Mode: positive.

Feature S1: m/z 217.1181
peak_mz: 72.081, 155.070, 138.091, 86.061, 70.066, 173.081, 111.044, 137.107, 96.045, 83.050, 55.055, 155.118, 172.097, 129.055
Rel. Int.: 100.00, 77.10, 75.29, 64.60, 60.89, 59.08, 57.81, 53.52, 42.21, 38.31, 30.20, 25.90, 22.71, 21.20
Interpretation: Ion C9H17N2O4+, likely [M+H]+ of C9H16N2O4; structure open. Energy setting: 27.5.
Candidates for C9H16N2O4 [M+H]+, with the chance of each: 7% NCCCCNC(=O)CCC(=O)C(=O)O (in silico) | 3% NCCCCNC(=O)C(=O)CCC(=O)O (in silico) | 90% none of these
Peak assignments: 55.055 = C4H7+ (C5H10N2O4 lost) | 70.066 = C4H8N+ (C5H9NO4 lost) | 72.081 = C4H10N+ (C5H7NO4 lost) | 83.050 = C5H7O+ (C4H10N2O3 lost) | 86.061 = C4H8NO+ (C5H9NO3 lost) | 96.045 = C5H6NO+ (C4H11NO3 lost) | 111.044 = C6H7O2+ (C3H10N2O2 lost) | 129.055 = C6H9O3+ (C3H8N2O lost) | 137.107 = C8H13N2+ (CH4O4 lost) | 138.091 = C8H12NO+ (CH5NO3 lost) | 155.070 = C8H11O3+ (CH6N2O lost) | 155.118 = C8H15N2O+ (CH2O3 lost) | 172.097 = C8H14NO3+ (CH3NO lost) | 173.081 = C8H13O4+ (CH4N2 lost)

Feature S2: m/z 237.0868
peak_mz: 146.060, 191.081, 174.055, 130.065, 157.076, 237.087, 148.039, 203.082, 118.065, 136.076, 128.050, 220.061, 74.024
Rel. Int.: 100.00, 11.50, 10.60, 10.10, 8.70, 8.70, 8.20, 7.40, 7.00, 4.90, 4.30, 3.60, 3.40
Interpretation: Ion C11H13N2O4+, likely [M+H]+ of C11H12N2O4; structure open. Energy setting: 27.5.
Candidates for C11H12N2O4 [M+H]+, with the chance of each: 22% O=C(O)C1CC2(OO)c3ccccc3NC2N1 | 11% NC(CC12OOC1Nc1ccccc12)C(=O)O | 8% Formylkynurenine, NC(CC(=O)c1ccccc1NC=O)C(=O)O | 7% O=C(O)C1CC2c3ccccc3N(O)C2(O)N1 | 6% 2-amino-3-[(3S)-3-hydroperoxyindol-3-yl]propanoic acid, NC(CC1(OO)C=Nc2ccccc21)C(=O)O | 46% none of these
Peak assignments: 118.065 = C8H8N+ (C3H5NO4 lost) | 128.050 = C9H6N+ (C2H7NO4 lost) | 130.065 = C9H8N+ (C2H5NO4 lost) | 136.076 = C8H10NO+ (C3H3NO3 lost) | 146.060 = C9H8NO+ (C2H5NO3 lost) | 148.039 = C8H6NO2+ (C3H7NO2 lost) | 157.076 = C10H9N2+ (CH4O4 lost) | 174.055 = C10H8NO2+ (CH5NO2 lost) | 191.081 = C10H11N2O2+ (CH2O2 lost) | 237.087 = precursor

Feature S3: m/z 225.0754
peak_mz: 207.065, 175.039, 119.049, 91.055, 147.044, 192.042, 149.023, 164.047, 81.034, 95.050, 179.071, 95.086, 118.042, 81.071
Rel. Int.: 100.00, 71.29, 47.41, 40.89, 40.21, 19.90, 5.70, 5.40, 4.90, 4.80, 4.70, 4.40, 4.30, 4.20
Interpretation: [M+H]+ of Sinapic acid (C11H12O5); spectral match. COc1cc(C=CC(=O)O)cc(OC)c1O. Energy setting: 27.5.
Peak assignments: 91.055 = C7H7+ benzyl/tropylium | 95.050 = C6H7O+ (C5H6O4 lost) | 119.049 = C8H7O+ (C3H6O4 lost) | 147.044 = C9H7O2+ coumaroyl acylium | 149.023 = C8H5O3+ (C3H8O2 lost) | 175.039 = C10H7O3+ (CH6O2 lost) | 179.071 = C10H11O3+ (CH2O2 lost) | 192.042 = C10H8O4+• | 207.065 = C11H11O4+ (H2O lost)

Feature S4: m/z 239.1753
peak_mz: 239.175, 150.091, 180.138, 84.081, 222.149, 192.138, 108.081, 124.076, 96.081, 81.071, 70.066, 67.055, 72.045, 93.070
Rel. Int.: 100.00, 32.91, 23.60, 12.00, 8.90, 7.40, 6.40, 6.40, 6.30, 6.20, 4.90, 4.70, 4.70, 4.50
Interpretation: Ion formula probably C13H23N2O2+. Energy setting: 27.5.
Peak assignments: 67.055 = C5H7+ (C8H16N2O2 lost) | 70.066 = C4H8N+ (C9H15NO2 lost) | 72.045 = C3H6NO+ (C10H17NO lost) | 81.071 = C6H9+ (C7H14N2O2 lost) | 84.081 = C5H10N+ (C8H13NO2 lost) | 93.070 = C7H9+ (C6H14N2O2 lost) | 96.081 = C6H10N+ (C7H13NO2 lost) | 108.081 = C7H10N+ (C6H13NO2 lost) | 124.076 = C7H10NO+ (C6H13NO lost) | 150.091 = C9H12NO+ (C4H11NO lost) | 180.138 = C11H18NO+ (C2H5NO lost) | 192.138 = C12H18NO+ (CH5NO lost) | 222.149 = C13H20NO2+ (NH3 lost) | 239.175 = precursor

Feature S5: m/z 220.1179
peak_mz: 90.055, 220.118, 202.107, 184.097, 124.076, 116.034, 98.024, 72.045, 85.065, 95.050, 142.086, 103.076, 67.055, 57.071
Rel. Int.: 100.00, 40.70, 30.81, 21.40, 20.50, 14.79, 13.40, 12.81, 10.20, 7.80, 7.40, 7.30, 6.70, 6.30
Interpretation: pantothenic acid, C9H17NO5, [M+H]+, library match (level 2). SMILES CC(C)(CO)C(O)C(=O)NCCC(=O)O. Energy setting: 27.5.
Peak assignments: 57.071 = C4H9+ (C5H9NO5 lost) | 67.055 = C5H7+ (C4H11NO5 lost) | 72.045 = C3H6NO+ (C6H12O4 lost) | 85.065 = C5H9O+ (C4H9NO4 lost) | 90.055 = C3H8NO2+ (C6H10O3 lost) | 95.050 = C6H7O+ (C3H11NO4 lost) | 98.024 = C4H4NO2+ (C5H14O3 lost) | 103.076 = C5H11O2+ (piece *C(O)C(C)(C)CO) | 116.034 = C4H6NO3+ (piece *C(=O)NCCC(=O)O) | 124.076 = C7H10NO+ (C2H8O4 lost) | 142.086 = C7H12NO2+ (C2H6O3 lost) | 184.097 = C9H14NO3+ (2 H2O lost) | 202.107 = C9H16NO4+ (H2O lost) | 220.118 = precursor

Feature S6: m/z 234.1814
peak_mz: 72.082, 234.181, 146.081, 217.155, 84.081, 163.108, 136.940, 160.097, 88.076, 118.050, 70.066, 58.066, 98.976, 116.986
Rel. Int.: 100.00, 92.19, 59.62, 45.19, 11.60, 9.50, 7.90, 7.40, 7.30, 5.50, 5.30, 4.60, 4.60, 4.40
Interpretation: Ion C10H24N3O3+, likely [M+H]+ of C10H23N3O3; structure open. Energy setting: 27.5.
Candidates for C10H23N3O3 [M+H]+, with the chance of each: 17% NCCCCNCCCNC(=O)C(O)CO (in silico) | 5% NCCCNCCCCNC(=O)C(O)CO (in silico) | 78% none of these
Peak assignments: 58.066 = C3H8N+ (C7H16N2O3 lost) | 70.066 = C4H8N+ (C6H16N2O3 lost) | 72.082 = C4H10N+ (C6H14N2O3 lost) | 84.081 = C5H10N+ (C5H14N2O3 lost) | 88.076 = C4H10NO+ (C6H14N2O2 lost) | 118.050 = C4H8NO3+ (C6H16N2 lost) | 146.081 = C6H12NO3+ (C4H12N2 lost) | 160.097 = C7H14NO3+ (C3H10N2 lost) | 163.108 = C6H15N2O3+ (C4H9N lost) | 217.155 = C10H21N2O3+ (NH3 lost) | 234.181 = precursor

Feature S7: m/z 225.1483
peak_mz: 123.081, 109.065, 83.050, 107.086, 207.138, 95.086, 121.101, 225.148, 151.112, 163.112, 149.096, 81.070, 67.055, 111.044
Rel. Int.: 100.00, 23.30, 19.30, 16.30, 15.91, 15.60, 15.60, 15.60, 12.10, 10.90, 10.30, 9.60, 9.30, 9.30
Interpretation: Ion C13H21O3+, likely [M+H]+ of C13H20O3; structure open. Energy setting: 27.5.
Peak assignments: 67.055 = C5H7+ (C8H14O3 lost) | 81.070 = C6H9+ (C7H12O3 lost) | 83.050 = C5H7O+ (C8H14O2 lost) | 95.086 = C7H11+ (C6H10O3 lost) | 107.086 = C8H11+ (C5H10O3 lost) | 109.065 = C7H9O+ (C6H12O2 lost) | 111.044 = C6H7O2+ (C7H14O lost) | 121.101 = C9H13+ (C4H8O3 lost) | 123.081 = C8H11O+ (C5H10O2 lost) | 149.096 = C10H13O+ (C3H8O2 lost) | 151.112 = C10H15O+ (C3H6O2 lost) | 163.112 = C11H15O+ (C2H6O2 lost) | 207.138 = C13H19O2+ (H2O lost) | 225.148 = precursor

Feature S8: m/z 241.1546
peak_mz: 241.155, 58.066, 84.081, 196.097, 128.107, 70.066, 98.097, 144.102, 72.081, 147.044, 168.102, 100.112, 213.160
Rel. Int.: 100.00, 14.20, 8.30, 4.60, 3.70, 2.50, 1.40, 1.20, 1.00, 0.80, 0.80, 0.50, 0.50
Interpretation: Composition C12H21N2O3+; not identified further. Energy setting: 27.5.
Candidates, with the chance of each: 30% N,N-dimethyl-prolyl-proline, C[N+]1(C)CCCC1C(=O)N1CCCC1C(=O)O as [M]+ | 3% CN(C)CCC=CC(=O)N1CCCC1C(=O)O as [M+H]+ (in silico) | 67% none of these
Peak assignments: 58.066 = C3H8N+ (C9H13NO3 lost) | 70.066 = C4H8N+ (C8H13NO3 lost) | 72.081 = C4H10N+ (C8H11NO3 lost) | 84.081 = C5H10N+ (C7H11NO3 lost) | 98.097 = C6H12N+ (C6H9NO3 lost) | 128.107 = C7H14NO+ (C5H7NO2 lost) | 144.102 = C7H14NO2+ (C5H7NO lost) | 168.102 = C9H14NO2+ (C3H7NO lost) | 196.097 = C10H14NO3+ (C2H7N lost) | 241.155 = precursor

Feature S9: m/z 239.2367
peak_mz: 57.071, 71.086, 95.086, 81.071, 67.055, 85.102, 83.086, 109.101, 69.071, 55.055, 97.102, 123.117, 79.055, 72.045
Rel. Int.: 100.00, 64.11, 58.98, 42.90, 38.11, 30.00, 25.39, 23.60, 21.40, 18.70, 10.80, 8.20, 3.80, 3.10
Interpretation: Composition C16H31O+; not identified further. Class: Fatty Acyls. Energy setting: 27.5.
Peak assignments: 55.055 = C4H7+ (C12H24O lost) | 57.071 = C4H9+ (C12H22O lost) | 67.055 = C5H7+ (C11H24O lost) | 69.071 = C5H9+ (C11H22O lost) | 71.086 = C5H11+ (C11H20O lost) | 81.071 = C6H9+ (C10H22O lost) | 83.086 = C6H11+ (C10H20O lost) | 85.102 = C6H13+ (C10H18O lost) | 95.086 = C7H11+ (C9H20O lost) | 97.102 = C7H13+ (C9H18O lost) | 109.101 = C8H13+ (C8H18O lost) | 123.117 = C9H15+ (C7H16O lost)

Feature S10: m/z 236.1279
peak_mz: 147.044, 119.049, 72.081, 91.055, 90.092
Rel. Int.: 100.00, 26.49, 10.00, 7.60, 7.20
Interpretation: Composition C13H18NO3+; not identified further. Class: Cinnamic acids and derivatives. Energy setting: 27.5.
Peak assignments: 72.081 = C4H10N+ (C9H8O3 lost) | 90.092 = C4H12NO+ (C9H6O2 lost) | 91.055 = C7H7+ (C6H11NO3 lost) | 119.049 = C8H7O+ (C5H11NO2 lost) | 147.044 = C9H7O2+ (C4H11NO lost)

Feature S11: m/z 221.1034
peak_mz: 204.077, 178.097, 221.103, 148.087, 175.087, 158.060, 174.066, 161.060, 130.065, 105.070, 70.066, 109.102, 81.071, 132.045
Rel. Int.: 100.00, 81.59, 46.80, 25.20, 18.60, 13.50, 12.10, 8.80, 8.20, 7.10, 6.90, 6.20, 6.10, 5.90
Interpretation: Ion C10H13N4O2+, likely [M+H]+ of C10H12N4O2; structure open. Energy setting: 27.5.
Peak assignments: 70.066 = C4H8N+ (C6H5N3O2 lost) | 81.071 = C6H9+ (C4H4N4O2 lost) | 105.070 = C8H9+ (C2H4N4O2 lost) | 109.102 = C8H13+ (C2N4O2 lost) | 130.065 = C9H8N+ (CH5N3O2 lost) | 132.045 = C8H6NO+ (C2H7N3O lost) | 148.087 = C8H10N3+ (C2H3NO2 lost) | 174.066 = C9H8N3O+ (CH5NO lost) | 178.097 = C9H12N3O+ (HNCO lost) | 204.077 = C10H10N3O2+ (NH3 lost) | 221.103 = precursor

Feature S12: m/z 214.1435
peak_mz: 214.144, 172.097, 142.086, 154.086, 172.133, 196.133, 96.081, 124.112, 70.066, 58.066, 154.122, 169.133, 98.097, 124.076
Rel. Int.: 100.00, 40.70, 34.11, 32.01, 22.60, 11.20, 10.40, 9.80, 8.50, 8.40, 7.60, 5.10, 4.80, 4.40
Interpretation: Composition C11H20NO3+; not identified further. Energy setting: 27.5.
Peak assignments: 58.066 = C3H8N+ (C8H12O3 lost) | 70.066 = C4H8N+ (C7H12O3 lost) | 96.081 = C6H10N+ (C5H10O3 lost) | 98.097 = C6H12N+ (C5H8O3 lost) | 124.076 = C7H10NO+ (C4H10O2 lost) | 124.112 = C8H14N+ (C3H6O3 lost) | 142.086 = C7H12NO2+ (C4H8O lost) | 154.086 = C8H12NO2+ (C3H8O lost) | 154.122 = C9H16NO+ (C2H4O2 lost) | 172.097 = C8H14NO3+ (C3H6 lost) | 172.133 = C9H18NO2+ (C2H2O lost) | 196.133 = C11H18NO2+ (H2O lost) | 214.144 = precursor

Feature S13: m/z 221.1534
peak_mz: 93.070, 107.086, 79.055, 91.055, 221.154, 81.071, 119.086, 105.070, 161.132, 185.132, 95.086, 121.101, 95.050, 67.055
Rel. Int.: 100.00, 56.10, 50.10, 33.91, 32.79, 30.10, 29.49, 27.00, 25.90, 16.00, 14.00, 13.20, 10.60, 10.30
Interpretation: Composition C14H21O2+; not identified further. Energy setting: 27.5.
Peak assignments: 67.055 = C5H7+ (C9H14O2 lost) | 79.055 = C6H7+ (C8H14O2 lost) | 81.071 = C6H9+ (C8H12O2 lost) | 91.055 = C7H7+ (C7H14O2 lost) | 93.070 = C7H9+ (C7H12O2 lost) | 95.050 = C6H7O+ (C8H14O lost) | 95.086 = C7H11+ (C7H10O2 lost) | 105.070 = C8H9+ (C6H12O2 lost) | 107.086 = C8H11+ (C6H10O2 lost) | 119.086 = C9H11+ (C5H10O2 lost) | 121.101 = C9H13+ (C5H8O2 lost) | 161.132 = C12H17+ (C2H4O2 lost) | 185.132 = C14H17+ (2 H2O lost) | 221.154 = precursor

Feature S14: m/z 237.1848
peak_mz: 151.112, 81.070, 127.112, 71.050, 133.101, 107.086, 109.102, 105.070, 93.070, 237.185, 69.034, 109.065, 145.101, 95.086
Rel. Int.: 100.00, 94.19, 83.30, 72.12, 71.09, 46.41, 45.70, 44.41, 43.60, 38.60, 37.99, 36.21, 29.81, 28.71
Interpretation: Composition C15H25O2+; not identified further. Energy setting: 27.5.
Peak assignments: 69.034 = C4H5O+ (C11H20O lost) | 71.050 = C4H7O+ (C11H18O lost) | 81.070 = C6H9+ (C9H16O2 lost) | 93.070 = C7H9+ (C8H16O2 lost) | 95.086 = C7H11+ (C8H14O2 lost) | 105.070 = C8H9+ (C7H16O2 lost) | 107.086 = C8H11+ (C7H14O2 lost) | 109.065 = C7H9O+ (C8H16O lost) | 109.102 = C8H13+ (C7H12O2 lost) | 127.112 = C8H15O+ (C7H10O lost) | 133.101 = C10H13+ (C5H12O2 lost) | 151.112 = C10H15O+ (C5H10O lost) | 237.185 = precursor

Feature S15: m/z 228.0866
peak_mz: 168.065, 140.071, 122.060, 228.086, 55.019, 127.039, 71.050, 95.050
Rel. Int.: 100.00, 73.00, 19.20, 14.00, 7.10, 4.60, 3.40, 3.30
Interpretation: Composition C10H14NO5+; not identified further. Energy setting: 27.5.
Peak assignments: 55.019 = C3H3O+ (C7H11NO4 lost) | 122.060 = C7H8NO+ (C3H6O4 lost) | 127.039 = C6H7O3+ (C4H7NO2 lost) | 140.071 = C7H10NO2+ (C3H4O3 lost) | 168.065 = C8H10NO3+ (C2H4O2 lost) | 228.086 = precursor

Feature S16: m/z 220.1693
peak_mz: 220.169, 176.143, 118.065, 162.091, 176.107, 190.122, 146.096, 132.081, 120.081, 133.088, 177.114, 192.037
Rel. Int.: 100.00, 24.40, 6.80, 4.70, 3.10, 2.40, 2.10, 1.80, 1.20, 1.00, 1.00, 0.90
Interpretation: Ion C14H22NO+, likely [M+H]+ of C14H21NO; structure open. Energy setting: 27.5.
Candidates for C14H21NO [M+H]+, with the chance of each: 14% 4-(4-butylphenyl)morpholine, CCCCc1ccc(N2CCOCC2)cc1 | 5% 4-[4-(2-methylpropyl)phenyl]morpholine, CC(C)Cc1ccc(N2CCOCC2)cc1 | 4% 4-[3-(2-methylpropyl)phenyl]morpholine, CC(C)Cc1cccc(N2CCOCC2)c1 | 77% none of these
Peak assignments: 118.065 = C8H8N+ (C6H14O lost) | 120.081 = C8H10N+ (C6H12O lost) | 132.081 = C9H10N+ (C5H12O lost) | 146.096 = C10H12N+ (C4H10O lost) | 162.091 = C10H12NO+ (C4H10 lost) | 176.107 = C11H14NO+ (C3H8 lost) | 176.143 = C12H18N+ (C2H4O lost) | 190.122 = C12H16NO+ (C2H6 lost) | 220.169 = precursor

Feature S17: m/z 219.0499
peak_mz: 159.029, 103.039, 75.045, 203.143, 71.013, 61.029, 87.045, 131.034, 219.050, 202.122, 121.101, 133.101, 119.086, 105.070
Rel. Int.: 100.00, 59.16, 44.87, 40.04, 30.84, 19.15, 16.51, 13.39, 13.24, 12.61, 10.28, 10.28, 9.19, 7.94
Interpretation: Ion C8H11O7+, likely [M+H]+ of C8H10O7; structure open. Energy setting: 27.5.
Peak assignments: 61.029 = C2H5O2+ (C6H6O5 lost) | 71.013 = C3H3O2+ (C5H8O5 lost) | 75.045 = C3H7O2+ (C5H4O5 lost) | 87.045 = C4H7O2+ (C4H4O5 lost) | 103.039 = C4H7O3+ (C4H4O4 lost) | 131.034 = C5H7O4+ (C3H4O3 lost) | 159.029 = C6H7O5+ (C2H4O2 lost) | 219.050 = precursor

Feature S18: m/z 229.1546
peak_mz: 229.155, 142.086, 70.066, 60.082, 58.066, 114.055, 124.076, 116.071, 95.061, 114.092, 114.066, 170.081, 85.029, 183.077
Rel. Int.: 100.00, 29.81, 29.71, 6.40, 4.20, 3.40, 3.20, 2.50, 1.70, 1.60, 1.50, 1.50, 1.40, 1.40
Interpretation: Composition C11H21N2O3+; not identified further. Energy setting: 27.5.
Candidates for C11H20N2O3 [M]+, with the chance of each: 30% Tmap, CC(C(=O)N1CCCC1C(=O)[O-])[N+](C)(C)C | 70% none of these
Peak assignments: 58.066 = C3H8N+ (C8H13NO3 lost) | 60.082 = C3H10N+ (C8H11NO3 lost) | 70.066 = C4H8N+ (C7H13NO3 lost) | 85.029 = C4H5O2+ (C7H16N2O lost) | 95.061 = C5H7N2+ (C6H14O3 lost) | 114.055 = C5H8NO2+ (C6H13NO lost) | 114.092 = C6H12NO+ (C5H9NO2 lost) | 116.071 = C5H10NO2+ (C6H11NO lost) | 124.076 = C7H10NO+ (C4H11NO2 lost) | 142.086 = C7H12NO2+ (C4H9NO lost) | 170.081 = C8H12NO3+ (C3H9N lost) | 229.155 = precursor

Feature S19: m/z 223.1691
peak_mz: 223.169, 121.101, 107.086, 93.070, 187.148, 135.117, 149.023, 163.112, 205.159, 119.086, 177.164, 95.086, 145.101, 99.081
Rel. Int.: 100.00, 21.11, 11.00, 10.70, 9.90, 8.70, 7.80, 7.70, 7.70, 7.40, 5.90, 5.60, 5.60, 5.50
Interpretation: Composition C14H23O2+; not identified further. Energy setting: 27.5.
Peak assignments: 93.070 = C7H9+ (C7H14O2 lost) | 95.086 = C7H11+ (C7H12O2 lost) | 99.081 = C6H11O+ (C8H12O lost) | 107.086 = C8H11+ (C6H12O2 lost) | 119.086 = C9H11+ (C5H12O2 lost) | 121.101 = C9H13+ (C5H10O2 lost) | 135.117 = C10H15+ (C4H8O2 lost) | 145.101 = C11H13+ (C3H10O2 lost) | 163.112 = C11H15O+ (C3H8O lost) | 177.164 = C13H21+ (CH2O2 lost) | 187.148 = C14H19+ (2 H2O lost) | 205.159 = C14H21O+ (H2O lost) | 223.169 = precursor

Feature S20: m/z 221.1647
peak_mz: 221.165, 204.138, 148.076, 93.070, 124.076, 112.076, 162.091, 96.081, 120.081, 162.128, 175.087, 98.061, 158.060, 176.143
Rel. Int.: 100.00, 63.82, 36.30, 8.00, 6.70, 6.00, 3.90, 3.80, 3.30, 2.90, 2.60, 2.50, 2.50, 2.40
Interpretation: Ion C13H21N2O+, likely [M+H]+ of C13H20N2O; structure open. Energy setting: 27.5.
Peak assignments: 93.070 = C7H9+ (C6H12N2O lost) | 96.081 = C6H10N+ (C7H11NO lost) | 112.076 = C6H10NO+ (C7H11N lost) | 120.081 = C8H10N+ (C5H11NO lost) | 124.076 = C7H10NO+ (C6H11N lost) | 148.076 = C9H10NO+ (C4H11N lost) | 162.091 = C10H12NO+ (C3H9N lost) | 162.128 = C11H16N+ (C2H5NO lost) | 204.138 = C13H18NO+ (NH3 lost) | 221.165 = precursor

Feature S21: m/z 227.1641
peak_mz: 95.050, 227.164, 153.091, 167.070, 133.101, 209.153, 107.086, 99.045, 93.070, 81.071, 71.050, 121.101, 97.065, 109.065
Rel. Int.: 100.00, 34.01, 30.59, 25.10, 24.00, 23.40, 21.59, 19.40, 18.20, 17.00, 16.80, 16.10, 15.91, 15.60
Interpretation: Composition C13H23O3+; not identified further. Energy setting: 27.5.
Peak assignments: 71.050 = C4H7O+ (C9H16O2 lost) | 81.071 = C6H9+ (C7H14O3 lost) | 93.070 = C7H9+ (C6H14O3 lost) | 95.050 = C6H7O+ (C7H16O2 lost) | 97.065 = C6H9O+ (C7H14O2 lost) | 99.045 = C5H7O2+ (C8H16O lost) | 107.086 = C8H11+ (C5H12O3 lost) | 109.065 = C7H9O+ (C6H14O2 lost) | 121.101 = C9H13+ (C4H10O3 lost) | 133.101 = C10H13+ (C3H10O3 lost) | 153.091 = C9H13O2+ (C4H10O lost) | 209.153 = C13H21O2+ (H2O lost) | 227.164 = precursor

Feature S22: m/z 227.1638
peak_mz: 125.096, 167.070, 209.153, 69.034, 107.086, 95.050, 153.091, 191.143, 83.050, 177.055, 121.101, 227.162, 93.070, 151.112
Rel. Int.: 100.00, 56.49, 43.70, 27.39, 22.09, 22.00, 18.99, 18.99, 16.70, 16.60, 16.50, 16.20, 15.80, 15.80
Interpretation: Ion C13H23O3+, likely [M+H]+ of C13H22O3; structure open. Energy setting: 27.5.
Peak assignments: 69.034 = C4H5O+ (C9H18O2 lost) | 83.050 = C5H7O+ (C8H16O2 lost) | 93.070 = C7H9+ (C6H14O3 lost) | 95.050 = C6H7O+ (C7H16O2 lost) | 107.086 = C8H11+ (C5H12O3 lost) | 121.101 = C9H13+ (C4H10O3 lost) | 125.096 = C8H13O+ (C5H10O2 lost) | 151.112 = C10H15O+ (C3H8O2 lost) | 153.091 = C9H13O2+ (C4H10O lost) | 191.143 = C13H19O+ (2 H2O lost) | 209.153 = C13H21O2+ (H2O lost) | 227.162 = precursor

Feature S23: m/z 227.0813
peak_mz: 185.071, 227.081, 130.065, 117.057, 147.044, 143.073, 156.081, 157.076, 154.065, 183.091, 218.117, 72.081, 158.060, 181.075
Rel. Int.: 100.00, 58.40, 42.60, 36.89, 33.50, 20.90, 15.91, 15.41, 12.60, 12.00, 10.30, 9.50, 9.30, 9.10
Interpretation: Ion C13H11N2O2+, likely [M+H]+ of C13H10N2O2; structure open. Energy setting: 27.5.
Peak assignments: 117.057 = C8H7N+• | 130.065 = C9H8N+ (C4H3NO2 lost) | 143.073 = C10H9N+• | 147.044 = C9H7O2+ (C4H4N2 lost) | 154.065 = C11H8N+ (C2H3NO2 lost) | 156.081 = C11H10N+ (C2HNO2 lost) | 157.076 = C10H9N2+ (C3H2O2 lost) | 158.060 = C10H8NO+ (C3H3NO lost) | 181.075 = C12H9N2+ (CH2O2 lost) | 183.091 = C12H11N2+ (CO2 lost) | 185.071 = C11H9N2O+ (C2H2O lost) | 227.081 = precursor

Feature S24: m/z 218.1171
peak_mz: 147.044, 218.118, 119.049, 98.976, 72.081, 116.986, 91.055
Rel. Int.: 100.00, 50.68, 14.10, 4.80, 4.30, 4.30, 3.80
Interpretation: Composition C13H16NO2+; not identified further. Energy setting: 27.5.
Peak assignments: 72.081 = C4H10N+ (C9H6O2 lost) | 119.049 = C8H7O+ (C5H9NO lost) | 147.044 = C9H7O2+ (C4H9N lost) | 218.118 = precursor

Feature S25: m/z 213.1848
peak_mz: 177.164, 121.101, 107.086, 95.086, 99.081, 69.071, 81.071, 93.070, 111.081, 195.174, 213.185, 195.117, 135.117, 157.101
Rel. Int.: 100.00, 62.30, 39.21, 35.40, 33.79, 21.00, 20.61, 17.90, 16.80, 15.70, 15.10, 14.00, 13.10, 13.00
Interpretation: Composition C13H25O2+; not identified further. Energy setting: 27.5.
Peak assignments: 69.071 = C5H9+ (C8H16O2 lost) | 81.071 = C6H9+ (C7H16O2 lost) | 93.070 = C7H9+ (C6H16O2 lost) | 95.086 = C7H11+ (C6H14O2 lost) | 99.081 = C6H11O+ (C7H14O lost) | 107.086 = C8H11+ (C5H14O2 lost) | 111.081 = C7H11O+ (C6H14O lost) | 135.117 = C10H15+ (C3H10O2 lost) | 177.164 = C13H21+ (2 H2O lost) | 195.174 = C13H23O+ (H2O lost) | 213.185 = precursor

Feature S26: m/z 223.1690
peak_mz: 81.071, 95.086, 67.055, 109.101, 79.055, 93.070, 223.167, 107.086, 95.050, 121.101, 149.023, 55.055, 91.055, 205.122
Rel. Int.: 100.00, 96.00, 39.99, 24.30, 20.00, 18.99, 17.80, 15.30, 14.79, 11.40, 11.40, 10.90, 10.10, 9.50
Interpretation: Composition C14H23O2+; not identified further. Energy setting: 27.5.
Peak assignments: 55.055 = C4H7+ (C10H16O2 lost) | 67.055 = C5H7+ (C9H16O2 lost) | 79.055 = C6H7+ (C8H16O2 lost) | 81.071 = C6H9+ (C8H14O2 lost) | 91.055 = C7H7+ (C7H16O2 lost) | 93.070 = C7H9+ (C7H14O2 lost) | 95.050 = C6H7O+ (C8H16O lost) | 95.086 = C7H11+ (C7H12O2 lost) | 107.086 = C8H11+ (C6H12O2 lost) | 109.101 = C8H13+ (C6H10O2 lost) | 121.101 = C9H13+ (C5H10O2 lost) | 223.167 = precursor

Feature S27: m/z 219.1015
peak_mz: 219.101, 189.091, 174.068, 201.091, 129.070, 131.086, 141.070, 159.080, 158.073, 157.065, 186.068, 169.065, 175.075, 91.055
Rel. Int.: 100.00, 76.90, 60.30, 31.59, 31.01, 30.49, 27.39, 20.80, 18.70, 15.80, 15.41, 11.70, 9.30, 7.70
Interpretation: Composition C13H15O3+; not identified further. Energy setting: 27.5.
Peak assignments: 91.055 = C7H7+ (C6H8O3 lost) | 129.070 = C10H9+ (C3H6O3 lost) | 131.086 = C10H11+ (C3H4O3 lost) | 141.070 = C11H9+ (C2H6O3 lost) | 157.065 = C11H9O+ (C2H6O2 lost) | 158.073 = C11H10O+• | 159.080 = C11H11O+ (C2H4O2 lost) | 169.065 = C12H9O+ (CH6O2 lost) | 174.068 = C11H10O2+• | 175.075 = C11H11O2+ (C2H4O lost) | 186.068 = C12H10O2+• | 189.091 = C12H13O2+ (CH2O lost) | 201.091 = C13H13O2+ (H2O lost) | 219.101 = precursor

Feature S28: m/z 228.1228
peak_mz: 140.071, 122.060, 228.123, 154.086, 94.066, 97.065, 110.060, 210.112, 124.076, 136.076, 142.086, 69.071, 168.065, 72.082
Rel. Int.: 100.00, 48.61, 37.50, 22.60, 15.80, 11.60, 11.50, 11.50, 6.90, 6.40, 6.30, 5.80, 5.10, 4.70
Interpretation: Ion C11H18NO4+, likely [M+H]+ of C11H17NO4; structure open. Energy setting: 27.5.
Peak assignments: 69.071 = C5H9+ (C6H9NO4 lost) | 72.082 = C4H10N+ (C7H8O4 lost) | 94.066 = C6H8N+ (C5H10O4 lost) | 97.065 = C6H9O+ (C5H9NO3 lost) | 110.060 = C6H8NO+ (C5H10O3 lost) | 122.060 = C7H8NO+ (C4H10O3 lost) | 124.076 = C7H10NO+ (C4H8O3 lost) | 136.076 = C8H10NO+ (C3H8O3 lost) | 140.071 = C7H10NO2+ (C4H8O2 lost) | 142.086 = C7H12NO2+ (C4H6O2 lost) | 154.086 = C8H12NO2+ (C3H6O2 lost) | 168.065 = C8H10NO3+ (C3H8O lost) | 210.112 = C11H16NO3+ (H2O lost) | 228.123 = precursor

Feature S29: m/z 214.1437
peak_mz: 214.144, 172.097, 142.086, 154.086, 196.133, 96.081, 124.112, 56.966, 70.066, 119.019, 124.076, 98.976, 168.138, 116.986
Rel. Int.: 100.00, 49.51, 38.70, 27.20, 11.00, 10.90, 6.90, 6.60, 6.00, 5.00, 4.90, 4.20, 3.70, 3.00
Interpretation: Composition C11H20NO3+; not identified further. Energy setting: 27.5.
Peak assignments: 70.066 = C4H8N+ (C7H12O3 lost) | 96.081 = C6H10N+ (C5H10O3 lost) | 124.076 = C7H10NO+ (C4H10O2 lost) | 124.112 = C8H14N+ (C3H6O3 lost) | 142.086 = C7H12NO2+ (C4H8O lost) | 154.086 = C8H12NO2+ (C3H8O lost) | 168.138 = C10H18NO+ (CH2O2 lost) | 172.097 = C8H14NO3+ (C3H6 lost) | 196.133 = C11H18NO2+ (H2O lost) | 214.144 = precursor

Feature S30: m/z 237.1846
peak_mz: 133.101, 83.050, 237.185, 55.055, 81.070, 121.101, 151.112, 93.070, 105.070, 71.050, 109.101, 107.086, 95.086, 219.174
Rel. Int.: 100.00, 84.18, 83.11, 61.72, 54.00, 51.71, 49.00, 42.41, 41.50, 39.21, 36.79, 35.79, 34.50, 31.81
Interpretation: Composition C15H25O2+; not identified further. Energy setting: 27.5.
Peak assignments: 55.055 = C4H7+ (C11H18O2 lost) | 71.050 = C4H7O+ (C11H18O lost) | 81.070 = C6H9+ (C9H16O2 lost) | 83.050 = C5H7O+ (C10H18O lost) | 93.070 = C7H9+ (C8H16O2 lost) | 95.086 = C7H11+ (C8H14O2 lost) | 105.070 = C8H9+ (C7H16O2 lost) | 107.086 = C8H11+ (C7H14O2 lost) | 109.101 = C8H13+ (C7H12O2 lost) | 121.101 = C9H13+ (C6H12O2 lost) | 133.101 = C10H13+ (C5H12O2 lost) | 151.112 = C10H15O+ (C5H10O lost) | 219.174 = C15H23O+ (H2O lost) | 237.185 = precursor

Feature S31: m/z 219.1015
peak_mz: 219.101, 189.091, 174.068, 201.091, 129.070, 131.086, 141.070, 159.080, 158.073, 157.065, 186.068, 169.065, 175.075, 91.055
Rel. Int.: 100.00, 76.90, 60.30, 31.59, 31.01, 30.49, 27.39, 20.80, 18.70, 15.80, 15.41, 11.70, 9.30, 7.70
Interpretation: Composition C13H15O3+; not identified further. Energy setting: 27.5.
Peak assignments: 91.055 = C7H7+ (C6H8O3 lost) | 129.070 = C10H9+ (C3H6O3 lost) | 131.086 = C10H11+ (C3H4O3 lost) | 141.070 = C11H9+ (C2H6O3 lost) | 157.065 = C11H9O+ (C2H6O2 lost) | 158.073 = C11H10O+• | 159.080 = C11H11O+ (C2H4O2 lost) | 169.065 = C12H9O+ (CH6O2 lost) | 174.068 = C11H10O2+• | 175.075 = C11H11O2+ (C2H4O lost) | 186.068 = C12H10O2+• | 189.091 = C12H13O2+ (CH2O lost) | 201.091 = C13H13O2+ (H2O lost) | 219.101 = precursor

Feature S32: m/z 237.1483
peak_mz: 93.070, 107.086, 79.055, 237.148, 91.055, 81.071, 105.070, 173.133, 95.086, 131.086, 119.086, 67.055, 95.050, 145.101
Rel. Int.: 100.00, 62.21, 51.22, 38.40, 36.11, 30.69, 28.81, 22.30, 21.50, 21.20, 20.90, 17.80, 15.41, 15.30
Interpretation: Composition C14H21O3+; not identified further. Energy setting: 27.5.
Peak assignments: 67.055 = C5H7+ (C9H14O3 lost) | 79.055 = C6H7+ (C8H14O3 lost) | 81.071 = C6H9+ (C8H12O3 lost) | 91.055 = C7H7+ (C7H14O3 lost) | 93.070 = C7H9+ (C7H12O3 lost) | 95.050 = C6H7O+ (C8H14O2 lost) | 95.086 = C7H11+ (C7H10O3 lost) | 105.070 = C8H9+ (C6H12O3 lost) | 107.086 = C8H11+ (C6H10O3 lost) | 119.086 = C9H11+ (C5H10O3 lost) | 131.086 = C10H11+ (C4H10O3 lost) | 145.101 = C11H13+ (C3H8O3 lost) | 173.133 = C13H17+ (CH2O2 + H2O lost) | 237.148 = precursor

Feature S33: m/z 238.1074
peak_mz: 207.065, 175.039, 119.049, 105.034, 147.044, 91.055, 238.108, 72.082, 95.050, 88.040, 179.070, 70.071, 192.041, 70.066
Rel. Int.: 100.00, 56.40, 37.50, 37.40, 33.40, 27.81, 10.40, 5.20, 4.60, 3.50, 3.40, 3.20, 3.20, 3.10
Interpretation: Composition C12H16NO4+; not identified further. Class: Cinnamic acids and derivatives. Energy setting: 27.5.
Peak assignments: 72.082 = C4H10N+ (C8H6O4 lost) | 91.055 = C7H7+ (C5H9NO4 lost) | 95.050 = C6H7O+ (C6H9NO3 lost) | 105.034 = C7H5O+ (C5H11NO3 lost) | 119.049 = C8H7O+ (C4H9NO3 lost) | 147.044 = C9H7O2+ (C3H9NO2 lost) | 175.039 = C10H7O3+ (C2H9NO lost) | 207.065 = C11H11O4+ (CH5N lost) | 238.108 = precursor

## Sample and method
Organism listed for the study: Ormosia hosiei
Acquired on: Q Exactive
Project: Reference metabolome of Ormosia hosiei, several tissues, redundant spectra removed
